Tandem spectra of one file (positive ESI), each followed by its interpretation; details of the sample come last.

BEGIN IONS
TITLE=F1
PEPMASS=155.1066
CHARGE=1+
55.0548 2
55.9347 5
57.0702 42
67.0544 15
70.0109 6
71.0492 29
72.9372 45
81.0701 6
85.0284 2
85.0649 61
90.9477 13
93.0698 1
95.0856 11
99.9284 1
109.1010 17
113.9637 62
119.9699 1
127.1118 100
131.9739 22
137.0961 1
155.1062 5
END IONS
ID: The ion is C9H15O2+.
Assigned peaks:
155.1062: precursor
127.1118: C8H15O+ (CO lost)
109.1010: C8H13+ (CH2O2 lost)
95.0856: C7H11+ (C2H4O2 lost)
85.0649: C5H9O+ (C4H6O lost)
81.0701: C6H9+ (C3H6O2 lost)
71.0492: C4H7O+ (C5H8O lost)
67.0544: C5H7+ (C4H8O2 lost)
57.0702: C4H9+ (C5H6O2 lost)

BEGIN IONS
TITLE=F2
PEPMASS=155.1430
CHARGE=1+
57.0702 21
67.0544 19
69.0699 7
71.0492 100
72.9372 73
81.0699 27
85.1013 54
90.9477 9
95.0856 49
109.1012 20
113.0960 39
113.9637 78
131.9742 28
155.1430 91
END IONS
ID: Ion C10H19O+, likely [M+H]+ of C10H18O; structure open.
Assigned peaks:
155.1430: precursor
113.0960: C7H13O+ (C3H6 lost)
109.1012: C8H13+ (C2H6O lost)
95.0856: C7H11+ (C3H8O lost)
85.1013: C6H13+ (C4H6O lost)
81.0699: C6H9+ (C4H10O lost)
71.0492: C4H7O+ (C6H12 lost)
69.0699: C5H9+ (C5H10O lost)
67.0544: C5H7+ (C5H12O lost)
57.0702: C4H9+ (C6H10O lost)
Ranked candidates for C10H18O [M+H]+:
0.36 dec-3-en-2-one, CCCCCCC=CC(C)=O
0.08 dec-2-enal, CCCCCCCC=CC=O
0.08 Linalool, C=CC(C)(O)CCC=C(C)C
0.48 other

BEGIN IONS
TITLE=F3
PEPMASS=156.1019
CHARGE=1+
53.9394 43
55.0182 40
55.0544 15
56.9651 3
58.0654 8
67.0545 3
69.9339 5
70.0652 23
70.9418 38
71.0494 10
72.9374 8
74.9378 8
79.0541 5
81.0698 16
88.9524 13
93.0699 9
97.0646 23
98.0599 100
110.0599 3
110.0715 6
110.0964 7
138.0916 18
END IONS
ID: The ion is C8H14NO2+.
Assigned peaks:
138.0916: C8H12NO+ (H2O lost)
110.0964: C7H12N+ (CH2O2 lost)
98.0599: C5H8NO+ (C3H6O lost)
97.0646: C6H9O+ (C2H5NO lost)
93.0699: C7H9+ (CH5NO2 lost)
81.0698: C6H9+ (C2H5NO2 lost)
79.0541: C6H7+ (C2H7NO2 lost)
71.0494: C4H7O+ (C4H7NO lost)
70.0652: C4H8N+ (C4H6O2 lost)
58.0654: C3H8N+ (C5H6O2 lost)
55.0544: C4H7+
55.0182: C3H3O+

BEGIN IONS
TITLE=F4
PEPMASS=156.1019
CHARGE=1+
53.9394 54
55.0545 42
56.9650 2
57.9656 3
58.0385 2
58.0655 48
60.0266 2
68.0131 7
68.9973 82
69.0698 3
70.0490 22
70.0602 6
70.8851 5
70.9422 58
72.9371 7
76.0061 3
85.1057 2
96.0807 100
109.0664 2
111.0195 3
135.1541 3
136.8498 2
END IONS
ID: The ion is C8H14NO2+.
Assigned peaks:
96.0807: C6H10N+ (C2H4O2 lost)
68.9973: C3HO2+ (C5H13N lost)
68.0131: C3H2NO+ (C5H12O lost)
58.0655: C3H8N+ (C5H6O2 lost)
55.0545: C4H7+

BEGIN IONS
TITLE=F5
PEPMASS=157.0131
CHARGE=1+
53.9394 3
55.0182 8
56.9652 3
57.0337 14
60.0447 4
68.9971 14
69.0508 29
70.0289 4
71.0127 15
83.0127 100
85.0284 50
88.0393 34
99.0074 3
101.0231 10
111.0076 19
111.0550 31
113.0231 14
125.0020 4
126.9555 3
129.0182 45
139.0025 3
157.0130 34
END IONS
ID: The ion is C6H5O5+.
Assigned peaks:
157.0130: precursor
129.0182: C5H5O4+ (CO lost)
113.0231: C5H5O3+ (CO2 lost)
111.0076: C5H3O3+ (CH2O2 lost)
101.0231: C4H5O3+ (C2O2 lost)
85.0284: C4H5O2+ (C2O3 lost)
83.0127: C4H3O2+ (C2H2O3 lost)
71.0127: C3H3O2+ (C3H2O3 lost)
68.9971: C3HO2+ (C3H4O3 lost)
57.0337: C3H5O+ (C3O4 lost)
55.0182: C3H3O+

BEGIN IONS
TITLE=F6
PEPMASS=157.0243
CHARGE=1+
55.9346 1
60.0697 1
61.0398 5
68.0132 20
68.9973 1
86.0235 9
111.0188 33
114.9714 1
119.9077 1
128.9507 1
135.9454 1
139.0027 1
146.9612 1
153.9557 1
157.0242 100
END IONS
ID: Ion C5H5N2O4+, likely [M+H]+ of C5H4N2O4; structure open. Likely class: Diazines.
Assigned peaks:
157.0242: precursor
111.0188: C4H3N2O2+ (CH2O2 lost)
86.0235: C3H4NO2+ (C2HNO2 lost)
68.0132: C3H2NO+ (C2H3NO3 lost)
Ranked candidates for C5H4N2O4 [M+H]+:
0.35 Orotic acid, O=C(O)c1cc(O)nc(O)n1
0.07 5-hydroxy-6-oxo-1H-pyrimidine-2-carboxylic acid, O=C(O)c1ncc(O)c(=O)[nH]1
0.03 4,6-dioxo-1H-pyrimidine-2-carboxylic acid, O=C1CC(=O)NC(C(=O)O)=N1 (in silico)
0.55 other

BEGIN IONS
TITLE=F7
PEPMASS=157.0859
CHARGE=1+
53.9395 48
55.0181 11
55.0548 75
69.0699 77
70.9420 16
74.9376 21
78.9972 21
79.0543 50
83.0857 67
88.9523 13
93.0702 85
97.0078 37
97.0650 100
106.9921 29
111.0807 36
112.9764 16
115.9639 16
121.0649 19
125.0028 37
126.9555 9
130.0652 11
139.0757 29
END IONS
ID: The ion is C8H13O3+.
Assigned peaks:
139.0757: C8H11O2+ (H2O lost)
121.0649: C8H9O+ (2 H2O lost)
111.0807: C7H11O+ (CH2O2 lost)
97.0650: C6H9O+ (C2H4O2 lost)
93.0702: C7H9+ (CH2O2 + H2O lost)
83.0857: C6H11+ (C2H2O3 lost)
79.0543: C6H7+ (C2H6O3 lost)
69.0699: C5H9+ (C3H4O3 lost)
55.0548: C4H7+
55.0181: C3H3O+

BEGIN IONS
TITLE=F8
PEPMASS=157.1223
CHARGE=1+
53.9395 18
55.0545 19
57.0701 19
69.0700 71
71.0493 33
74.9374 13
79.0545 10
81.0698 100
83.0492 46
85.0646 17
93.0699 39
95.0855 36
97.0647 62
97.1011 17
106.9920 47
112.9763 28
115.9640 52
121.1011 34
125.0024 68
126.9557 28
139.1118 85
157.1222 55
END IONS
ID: Ion C9H17O2+, likely [M+H]+ of C9H16O2; structure open. Likely class: Lactones.
Assigned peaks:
157.1222: precursor
139.1118: C9H15O+ (H2O lost)
121.1011: C9H13+ (2 H2O lost)
97.1011: C7H13+ (C2H4O2 lost)
97.0647: C6H9O+ (C3H8O lost)
95.0855: C7H11+ (C2H6O2 lost)
93.0699: C7H9+ (C2H8O2 lost)
85.0646: C5H9O+ (C4H8O lost)
83.0492: C5H7O+ (C4H10O lost)
81.0698: C6H9+ (C3H8O2 lost)
79.0545: C6H7+ (C3H10O2 lost)
71.0493: C4H7O+ (C5H10O lost)
69.0700: C5H9+ (C4H8O2 lost)
57.0701: C4H9+
55.0545: C4H7+
Ranked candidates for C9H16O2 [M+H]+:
0.28 Delta-nonalactone, CCCCC1CCCC(=O)O1
0.14 -Nonanolactone, CCCCCC1CCC(=O)O1
0.05 3-Methyl-4-octanolide, CCCCC1OC(=O)CC1C
0.03 4-Hydroxynonenal, CCCCCC(O)C=CC=O
0.50 other

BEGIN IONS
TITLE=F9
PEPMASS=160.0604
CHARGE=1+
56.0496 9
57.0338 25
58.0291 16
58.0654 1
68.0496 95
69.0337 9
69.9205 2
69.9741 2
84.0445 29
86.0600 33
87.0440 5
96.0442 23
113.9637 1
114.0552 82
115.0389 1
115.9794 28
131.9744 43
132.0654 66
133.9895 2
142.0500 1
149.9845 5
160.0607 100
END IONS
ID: The ion is C6H10NO4+.
Assigned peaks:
160.0607: precursor
132.0654: C5H10NO3+ (CO lost)
114.0552: C5H8NO2+ (CH2O2 lost)
96.0442: C5H6NO+ (CH2O2 + H2O lost)
87.0440: C4H7O2+ (C2H3NO2 lost)
86.0600: C4H8NO+ (C2H2O3 lost)
84.0445: C4H6NO+ (C2H4O3 lost)
69.0337: C4H5O+ (C2H5NO3 lost)
68.0496: C4H6N+ (C2H4O4 lost)
58.0291: C2H4NO+
57.0338: C3H5O+
56.0496: C3H6N+

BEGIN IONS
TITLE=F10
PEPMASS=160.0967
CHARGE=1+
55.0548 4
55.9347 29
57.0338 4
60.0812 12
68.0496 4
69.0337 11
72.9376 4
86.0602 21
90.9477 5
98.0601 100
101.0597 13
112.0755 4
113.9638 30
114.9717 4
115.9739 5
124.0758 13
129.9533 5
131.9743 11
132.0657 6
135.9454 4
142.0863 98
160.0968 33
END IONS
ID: Ion C7H14NO3+, likely [M+H]+ of C7H13NO3; structure open.
Assigned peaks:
160.0968: precursor
142.0863: C7H12NO2+ (H2O lost)
132.0657: C5H10NO3+ (C2H4 lost)
124.0758: C7H10NO+ (2 H2O lost)
112.0755: C6H10NO+ (CH4O2 lost)
101.0597: C5H9O2+ (C2H5NO lost)
98.0601: C5H8NO+ (C2H6O2 lost)
86.0602: C4H8NO+ (C3H6O2 lost)
69.0337: C4H5O+ (C3H9NO2 lost)
60.0812: C3H10N+
57.0338: C3H5O+
55.0548: C4H7+
Ranked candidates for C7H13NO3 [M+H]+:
0.12 1-(2,3-dihydroxypropyl)pyrrolidin-2-one, O=C1CCCN1CC(O)CO (in silico)
0.88 other

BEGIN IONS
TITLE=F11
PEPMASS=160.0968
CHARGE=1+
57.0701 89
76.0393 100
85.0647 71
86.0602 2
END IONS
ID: Ion C7H14NO3+, likely [M+H]+ of C7H13NO3; structure open. Likely class: Carboxylic acids and derivatives.
Assigned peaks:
85.0647: C5H9O+ (C2H5NO2 lost)
76.0393: C2H6NO2+ (C5H8O lost)
57.0701: C4H9+
Ranked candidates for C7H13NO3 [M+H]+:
0.20 Gly-C5:0, CCCCC(=O)NCC(=O)O
0.08 Isovalerylglycine, CC(C)CC(=O)NCC(=O)O
0.72 other

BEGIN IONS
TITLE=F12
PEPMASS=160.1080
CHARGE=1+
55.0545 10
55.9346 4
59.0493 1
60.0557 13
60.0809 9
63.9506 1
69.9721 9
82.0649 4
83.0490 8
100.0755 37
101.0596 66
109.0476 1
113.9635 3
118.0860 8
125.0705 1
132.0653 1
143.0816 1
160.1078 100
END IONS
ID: Ion C6H14N3O2+, likely [M+H]+ of C6H13N3O2; structure open.
Assigned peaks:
160.1078: precursor
118.0860: C5H12NO2+ (CH2N2 lost)
101.0596: C5H9O2+ (CH5N3 lost)
100.0755: C5H10NO+ (CH4N2O lost)
83.0490: C5H7O+ (CH7N3O lost)
82.0649: C5H8N+ (CH6N2O2 lost)
60.0809: C3H10N+
55.0545: C4H7+
Ranked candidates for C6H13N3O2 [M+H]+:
0.31 delta-guanidinovaleric acid, N=C(N)NCCCCC(=O)O
0.69 other

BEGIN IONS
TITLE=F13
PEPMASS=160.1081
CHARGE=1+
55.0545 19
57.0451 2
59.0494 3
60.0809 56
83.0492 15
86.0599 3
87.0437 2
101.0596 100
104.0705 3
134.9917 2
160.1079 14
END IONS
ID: Ion C6H14N3O2+, likely [M+H]+ of C6H13N3O2; structure open.
Assigned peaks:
160.1079: precursor
101.0596: C5H9O2+ (CH5N3 lost)
83.0492: C5H7O+ (CH7N3O lost)
60.0809: C3H10N+
55.0545: C4H7+
Ranked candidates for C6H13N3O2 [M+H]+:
0.38 delta-guanidinovaleric acid, N=C(N)NCCCCC(=O)O
0.62 other

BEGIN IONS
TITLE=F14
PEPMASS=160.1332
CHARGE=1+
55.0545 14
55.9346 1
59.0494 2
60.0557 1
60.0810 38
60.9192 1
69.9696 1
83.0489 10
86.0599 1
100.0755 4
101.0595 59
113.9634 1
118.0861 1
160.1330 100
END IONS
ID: The ion is C8H18NO2+.
Assigned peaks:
160.1330: precursor
101.0595: C5H9O2+ (C3H9N lost)
100.0755: C5H10NO+ (C3H8O lost)
83.0489: C5H7O+ (C3H11NO lost)
60.0810: C3H10N+
55.0545: C4H7+

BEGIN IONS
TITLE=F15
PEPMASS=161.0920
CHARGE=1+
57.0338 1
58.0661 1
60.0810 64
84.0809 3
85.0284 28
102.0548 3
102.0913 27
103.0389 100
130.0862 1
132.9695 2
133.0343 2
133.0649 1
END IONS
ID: The ion is C6H13N2O3+.
Assigned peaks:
103.0389: C4H7O3+ (C2H6N2 lost)
102.0913: C5H12NO+ (CHNO2 lost)
85.0284: C4H5O2+ (C2H8N2O lost)
60.0810: C3H10N+

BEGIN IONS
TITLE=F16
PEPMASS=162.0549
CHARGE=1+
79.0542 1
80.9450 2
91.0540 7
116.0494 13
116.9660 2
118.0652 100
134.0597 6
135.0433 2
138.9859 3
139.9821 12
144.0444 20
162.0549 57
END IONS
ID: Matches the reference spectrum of Indole-3-carboxylic acid. Formula C9H7NO2, ion [M+H]+, structure O=C(O)c1c[nH]c2ccccc12. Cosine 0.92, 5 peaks.
Assigned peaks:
162.0549: precursor
144.0444: C9H6NO+ (H2O lost)
134.0597: C8H8NO+ (CO lost)
118.0652: C8H8N+ (CO2 lost)
116.0494: C8H6N+ (CH2O2 lost)
91.0540: C7H7+ (C2HNO2 lost)

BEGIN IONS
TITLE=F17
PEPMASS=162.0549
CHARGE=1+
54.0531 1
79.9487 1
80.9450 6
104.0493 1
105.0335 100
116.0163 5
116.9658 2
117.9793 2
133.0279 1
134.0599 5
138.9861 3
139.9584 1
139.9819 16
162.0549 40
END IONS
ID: The ion is C9H8NO2+.
Assigned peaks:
162.0549: precursor
134.0599: C8H8NO+ (CO lost)
105.0335: C7H5O+ (C2H3NO lost)
Ranked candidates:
0.43 Hippuric acid, O=C(O)CNC(=O)c1ccccc1 as [M+H-H2O]+
0.06 2-phenyloxazol-5(4H)-one, O=C1CN=C(c2ccccc2)O1 as [M+H]+
0.51 other

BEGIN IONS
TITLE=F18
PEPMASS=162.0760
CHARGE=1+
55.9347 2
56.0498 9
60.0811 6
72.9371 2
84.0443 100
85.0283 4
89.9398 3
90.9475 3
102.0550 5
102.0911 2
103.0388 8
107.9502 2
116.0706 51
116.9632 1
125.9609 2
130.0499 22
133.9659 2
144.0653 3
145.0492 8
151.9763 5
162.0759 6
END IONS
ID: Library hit: Glutamic acid gamma methyl ester; C6H11NO4; [M+H]+; COC(=O)CCC(N)C(=O)O. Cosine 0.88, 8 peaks.
Assigned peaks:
162.0759: precursor
145.0492: C6H9O4+ (NH3 lost)
144.0653: C6H10NO3+ (H2O lost)
130.0499: C5H8NO3+ (CH4O lost)
116.0706: C5H10NO2+ (CH2O2 lost)
103.0388: C4H7O3+ (C2H5NO lost)
102.0550: C4H8NO2+ from *CCC(N)C(=O)O
85.0283: C4H5O2+ (C2H7NO2 lost)
84.0443: C4H6NO+ (C2H6O3 lost)
56.0498: C3H6N+

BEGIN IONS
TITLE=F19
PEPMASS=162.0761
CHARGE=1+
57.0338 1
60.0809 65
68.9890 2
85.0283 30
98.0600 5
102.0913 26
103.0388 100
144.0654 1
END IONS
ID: The ion is C6H12NO4+.
Assigned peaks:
103.0388: C4H7O3+ (C2H5NO lost)
98.0600: C5H8NO+ (CH2O2 + H2O lost)
85.0283: C4H5O2+ (C2H7NO2 lost)
60.0809: C3H10N+

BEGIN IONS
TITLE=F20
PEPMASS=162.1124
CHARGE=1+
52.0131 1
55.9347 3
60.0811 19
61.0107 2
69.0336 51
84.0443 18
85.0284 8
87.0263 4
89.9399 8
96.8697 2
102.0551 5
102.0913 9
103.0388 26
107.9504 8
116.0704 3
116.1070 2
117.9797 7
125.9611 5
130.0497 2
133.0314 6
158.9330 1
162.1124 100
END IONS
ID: The ion is C7H16NO3+.
Assigned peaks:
162.1124: precursor
116.0704: C5H10NO2+ (C2H6O lost)
103.0388: C4H7O3+ (C3H9N lost)
102.0913: C5H12NO+ (C2H4O2 lost)
102.0551: C4H8NO2+ (C3H8O lost)
85.0284: C4H5O2+ (C3H11NO lost)
84.0443: C4H6NO+ (C3H10O2 lost)
69.0336: C4H5O+ (C3H11NO2 lost)
60.0811: C3H10N+

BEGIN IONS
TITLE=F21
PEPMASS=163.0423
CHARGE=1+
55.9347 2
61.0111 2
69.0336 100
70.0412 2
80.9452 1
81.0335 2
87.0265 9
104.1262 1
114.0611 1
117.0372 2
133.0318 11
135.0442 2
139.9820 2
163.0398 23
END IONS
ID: Ion formula probably C6H11O3S+.
Assigned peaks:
133.0318: C5H9O2S+ (CH2O lost)
87.0265: C4H7S+ (C2H4O3 lost)
69.0336: C4H5O+ (C2H6O2S lost)

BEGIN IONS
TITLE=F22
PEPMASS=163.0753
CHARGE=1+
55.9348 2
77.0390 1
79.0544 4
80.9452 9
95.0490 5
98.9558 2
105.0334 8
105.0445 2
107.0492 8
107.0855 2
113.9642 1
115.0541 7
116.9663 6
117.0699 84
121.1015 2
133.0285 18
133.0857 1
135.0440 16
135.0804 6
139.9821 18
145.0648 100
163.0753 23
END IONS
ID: Ion C10H11O2+, likely [M+H]+ of C10H10O2; structure open.
Assigned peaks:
163.0753: precursor
145.0648: C10H9O+ (H2O lost)
135.0804: C9H11O+ (CO lost)
135.0440: C8H7O2+ (C2H4 lost)
133.0285: C8H5O2+ (C2H6 lost)
117.0699: C9H9+ (CH2O2 lost)
115.0541: C9H7+ (CH4O2 lost)
107.0492: C7H7O+ (C3H4O lost)
105.0334: C7H5O+ (C3H6O lost)
95.0490: C6H7O+ (C4H4O lost)

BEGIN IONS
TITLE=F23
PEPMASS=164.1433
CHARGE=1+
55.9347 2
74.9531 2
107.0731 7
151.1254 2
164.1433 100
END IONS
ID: Ion C11H18N+, likely [M+H]+ of C11H17N; structure open.
Assigned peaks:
164.1433: precursor
107.0731: C7H9N+•
Ranked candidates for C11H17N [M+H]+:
0.12 2-methyl-4-(3-methylbutyl)pyridine, Cc1cc(CCC(C)C)ccn1
0.04 4-methyl-2-pentylpyridine, CCCCCc1cc(C)ccn1
0.84 other

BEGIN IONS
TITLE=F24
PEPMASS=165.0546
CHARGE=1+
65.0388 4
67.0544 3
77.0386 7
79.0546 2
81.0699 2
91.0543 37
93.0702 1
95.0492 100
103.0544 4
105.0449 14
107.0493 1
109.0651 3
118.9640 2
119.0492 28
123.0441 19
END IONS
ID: The ion is C9H9O3+.
Assigned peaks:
123.0441: C7H7O2+ (C2H2O lost)
119.0492: C8H7O+ (CH2O2 lost)
103.0544: C8H7+ (CH2O3 lost)
95.0492: C6H7O+ (C3H2O2 lost)
91.0543: C7H7+ (C2H2O3 lost)
77.0386: C6H5+ (C3H4O3 lost)

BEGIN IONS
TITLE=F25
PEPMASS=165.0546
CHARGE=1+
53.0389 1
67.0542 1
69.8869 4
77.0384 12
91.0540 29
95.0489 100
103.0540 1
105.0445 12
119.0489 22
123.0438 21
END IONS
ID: The ion is C9H9O3+.
Assigned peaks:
123.0438: C7H7O2+ (C2H2O lost)
119.0489: C8H7O+ (CH2O2 lost)
95.0489: C6H7O+ (C3H2O2 lost)
91.0540: C7H7+ (C2H2O3 lost)
77.0384: C6H5+ (C3H4O3 lost)
